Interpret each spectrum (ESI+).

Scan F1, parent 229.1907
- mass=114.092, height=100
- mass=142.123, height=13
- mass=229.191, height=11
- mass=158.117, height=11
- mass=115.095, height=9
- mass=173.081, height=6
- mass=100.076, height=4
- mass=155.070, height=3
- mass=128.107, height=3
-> Level 3: related to the [M+H]+ ion of a known compound, CCCC(=O)NCCCCNC(C)=O, with +C2H4 (+28.0313 Da). Ion C12H25N2O2+, neutral C12H24N2O2. The link is tentative. It comes off at 0.4 min.
Fragment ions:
229.191: C12H25N2O2+ precursor
142.123: C8H16NO+ (loss of C4H9NO)
128.107: C7H14NO+
114.092: C6H12NO+
100.076: C5H10NO+

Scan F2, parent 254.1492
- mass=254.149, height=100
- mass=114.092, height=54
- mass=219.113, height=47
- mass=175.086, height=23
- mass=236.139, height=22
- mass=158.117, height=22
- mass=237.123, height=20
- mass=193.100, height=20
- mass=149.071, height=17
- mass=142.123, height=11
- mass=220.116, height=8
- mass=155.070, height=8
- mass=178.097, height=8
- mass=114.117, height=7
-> Ion formula probably C12H20N3O3+. Another ion of the same compound would help confirm this. Estimated probability 0.59. It comes off at 0.5 min.
Fragment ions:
254.149: C12H20N3O3+ precursor
237.123: C12H17N2O3+ (loss of NH3)
236.139: C12H18N3O2+ (loss of H2O)
219.113: C12H15N2O2+ (loss of H2O + NH3)
193.100: C10H13N2O2+ (loss of C2H7NO)
178.097: C9H12N3O+ (loss of C3H8O2)
175.086: C10H11N2O+ (loss of C2H9NO2)
158.117: C8H16NO2+ (loss of C4H4N2O)
149.071: C8H9N2O+
142.123: C8H16NO+
114.092: C6H12NO+

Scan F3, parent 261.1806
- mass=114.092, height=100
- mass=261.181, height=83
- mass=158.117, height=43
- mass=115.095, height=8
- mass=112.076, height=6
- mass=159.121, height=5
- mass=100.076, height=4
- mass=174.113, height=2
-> Likely formula C12H24N2O4 ([M+H]+, ion C12H25N2O4+). Estimated probability 0.97. It comes off at 0.5 min.
Fragment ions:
261.181: C12H25N2O4+ precursor
158.117: C8H16NO2+
114.092: C6H12NO+
112.076: C6H10NO+
100.076: C5H10NO+
Ranked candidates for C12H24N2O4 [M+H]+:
0.12 [O-][N+]1(CCOCCN2CCOCC2)CCOCC1 (in silico)
0.88 other

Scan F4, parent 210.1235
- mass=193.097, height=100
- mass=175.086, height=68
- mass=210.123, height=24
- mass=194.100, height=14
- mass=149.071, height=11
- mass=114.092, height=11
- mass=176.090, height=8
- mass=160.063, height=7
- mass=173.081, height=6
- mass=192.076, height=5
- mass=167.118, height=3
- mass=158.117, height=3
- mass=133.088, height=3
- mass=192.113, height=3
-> Likely formula C10H15N3O2 ([M+H]+, ion C10H16N3O2+). Class: Benzene and substituted derivatives. Estimated probability 1.00. It comes off at 0.5 min.
Fragment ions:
210.123: C10H16N3O2+ precursor
193.097: C10H13N2O2+ (loss of NH3)
175.086: C10H11N2O+ (loss of H2O + NH3)
149.071: C8H9N2O+ (loss of C2H7NO)
114.092: C6H12NO+ (loss of C4H4N2O)

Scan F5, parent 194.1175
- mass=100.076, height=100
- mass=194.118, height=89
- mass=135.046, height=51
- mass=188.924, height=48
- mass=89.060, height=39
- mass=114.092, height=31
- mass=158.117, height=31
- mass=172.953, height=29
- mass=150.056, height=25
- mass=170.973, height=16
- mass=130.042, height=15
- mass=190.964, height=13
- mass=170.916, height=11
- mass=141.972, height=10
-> Composition C11H16NO2+; not identified further. Estimated probability 1.00. It comes off at 0.3 min.
Fragment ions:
194.118: C11H16NO2+ precursor
150.056: C8H8NO2+ (loss of C3H8)
135.046: C8H7O2+ (loss of C3H9N)
114.092: C6H12NO+ (loss of C5H4O)
100.076: C5H10NO+ (loss of C6H6O)

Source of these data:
Source: Homo sapiens
Mass spectrometer: Q Exactive
Preparation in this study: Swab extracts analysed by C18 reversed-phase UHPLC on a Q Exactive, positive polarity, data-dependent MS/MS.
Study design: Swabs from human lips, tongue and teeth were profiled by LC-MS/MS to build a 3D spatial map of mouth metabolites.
Material: mouth swab
Method: C18 RP-UHPLC, Q Exactive, positive mode
Project: 3DMouth - A spatial analysis of the human mouth metabolites
